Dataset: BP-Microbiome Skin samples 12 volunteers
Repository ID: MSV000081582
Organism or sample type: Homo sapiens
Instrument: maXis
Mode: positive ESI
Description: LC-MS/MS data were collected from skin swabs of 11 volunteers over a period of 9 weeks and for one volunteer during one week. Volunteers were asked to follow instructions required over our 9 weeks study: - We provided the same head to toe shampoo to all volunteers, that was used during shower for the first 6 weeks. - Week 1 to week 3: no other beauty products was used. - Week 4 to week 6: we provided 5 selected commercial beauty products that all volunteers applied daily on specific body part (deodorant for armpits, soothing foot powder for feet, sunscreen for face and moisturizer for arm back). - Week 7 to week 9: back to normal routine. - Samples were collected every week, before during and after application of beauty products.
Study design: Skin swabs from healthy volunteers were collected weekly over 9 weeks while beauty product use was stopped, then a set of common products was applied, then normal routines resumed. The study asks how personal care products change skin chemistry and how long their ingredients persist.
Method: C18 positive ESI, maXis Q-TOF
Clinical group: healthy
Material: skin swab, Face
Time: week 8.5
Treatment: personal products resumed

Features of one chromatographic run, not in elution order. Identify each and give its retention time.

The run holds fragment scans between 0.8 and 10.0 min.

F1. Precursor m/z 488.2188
m/z=103.0712, I=53; m/z=167.0670, I=65; m/z=181.0475, I=55; m/z=185.1632, I=60; m/z=189.0681, I=61, ion=C15H9+; m/z=209.1463, I=61, ion=C12H18FN2+; m/z=212.1643, I=65; m/z=229.0686, I=54; m/z=325.1479, I=61, ion=C18H18FN4O+; m/z=338.0820, I=61, ion=C15H9FN7O2+; m/z=420.2297, I=57; m/z=431.1603, I=56, ion=C23H20FN6O2+; m/z=486.3455, I=60; m/z=488.2242, I=100, ion=precursor
-> Best formula C26H26FN7O2 as [M+H]+; not identified further. Observed at 4.1 min.

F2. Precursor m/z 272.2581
m/z=107.0833, I=7; m/z=109.1026, I=16; m/z=132.0473, I=9; m/z=133.0865, I=8; m/z=163.1113, I=7; m/z=183.1667, I=7; m/z=189.1609, I=7; m/z=195.1349, I=7; m/z=224.2440, I=6; m/z=227.1278, I=40; m/z=236.2363, I=7, ion=C16H30N+; m/z=254.2487, I=100, ion=C16H32NO+; m/z=255.1597, I=9; m/z=255.2540, I=12
-> Ion formula C16H34NO2+; adduct and structure open. Confidence 0.95. Observed at 5.1 min.

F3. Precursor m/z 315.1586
m/z=105.0695, I=14, ion=C8H9+; m/z=107.0488, I=92, ion=C7H7O+; m/z=108.0544, I=15; m/z=133.0639, I=100, ion=C9H9O+; m/z=134.0631, I=10; m/z=149.0606, I=26, ion=C9H9O2+; m/z=149.1471, I=10; m/z=157.0679, I=11; m/z=177.0956, I=17; m/z=191.1053, I=15, ion=C12H15O2+; m/z=237.1477, I=10; m/z=297.1512, I=22; m/z=298.0836, I=10; m/z=299.2173, I=11
-> Ion formula C19H23O4+; adduct and structure open. May be an in-source fragment. Confidence 1.00. Observed at 3.3 min.

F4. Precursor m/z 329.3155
m/z=95.0863, I=5, ion=C7H11+; m/z=97.0288, I=5, ion=C5H5O2+; m/z=109.1046, I=6; m/z=113.1279, I=5; m/z=121.0997, I=10, ion=C9H13+; m/z=175.0946, I=5; m/z=211.2413, I=7, ion=C15H31+; m/z=214.1463, I=6; m/z=231.1732, I=5; m/z=235.2076, I=5; m/z=268.2621, I=100, ion=C17H34NO+; m/z=269.2659, I=33; m/z=270.2715, I=6; m/z=329.3136, I=46, ion=precursor
-> Ion C19H41N2O2+, likely [M+H]+ of C19H40N2O2; structure open. Confidence 0.95. Observed at 5.5 min.
Ranked candidates for C19H40N2O2 [M+H]+: N,N-dimethyl-3-(tetradecanoylamino)propan-1-amine oxide, CCCCCCCCCCCCCC(=O)NCCC[N+](C)(C)[O-] 0.29; 6-(2-hydroxyethylamino)-N-undecylhexanamide, CCCCCCCCCCCNC(=O)CCCCCNCCO 0.03; none of these 0.68

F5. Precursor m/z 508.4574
m/z=89.0590, I=10; m/z=90.0660, I=4; m/z=133.0870, I=28; m/z=177.1114, I=7; m/z=195.1213, I=5, ion=C8H19O5+; m/z=239.1509, I=8; m/z=337.7350, I=4; m/z=385.3686, I=4; m/z=447.4011, I=4, ion=C26H55O5+; m/z=491.4315, I=100, ion=C28H59O6+; m/z=492.0947, I=4; m/z=492.4333, I=42; m/z=493.4404, I=10; m/z=508.4584, I=15, ion=precursor
-> Ion C28H62NO6+, likely [M+NH4]+ of C28H58O6; structure open. Likely class: Organooxygen compounds. Confidence 0.95. Observed at 8.9 min.
Ranked candidates for C28H58O6 [M+NH4]+: 2-[2-[2-[2-(2-octadecoxyethoxy)ethoxy]ethoxy]ethoxy]ethanol, CCCCCCCCCCCCCCCCCCOCCOCCOCCOCCOCCO 0.44; none of these 0.56

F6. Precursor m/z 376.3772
m/z=85.1016, I=5, ion=C6H13+; m/z=89.0602, I=18; m/z=99.1157, I=7, ion=C7H15+; m/z=107.0704, I=100, ion=C4H11O3+; m/z=107.0978, I=5; m/z=108.0744, I=10; m/z=109.0748, I=7; m/z=111.1168, I=7, ion=C8H15+; m/z=125.0807, I=4; m/z=127.1480, I=8, ion=C9H19+; m/z=169.2081, I=4; m/z=253.2853, I=7; m/z=359.3521, I=75, ion=C22H47O3+; m/z=360.3563, I=24
-> Ion C22H50NO3+, likely [M+NH4]+ of C22H46O3; structure open. Confidence 0.94. Observed at 9.0 min.
Ranked candidates for C22H46O3 [M+NH4]+: 2-(2-octadecoxyethoxy)ethanol, CCCCCCCCCCCCCCCCCCOCCOCCO 0.43; 2-[2-(16-methylheptadecoxy)ethoxy]ethanol, CC(C)CCCCCCCCCCCCCCCOCCOCCO 0.03; none of these 0.54
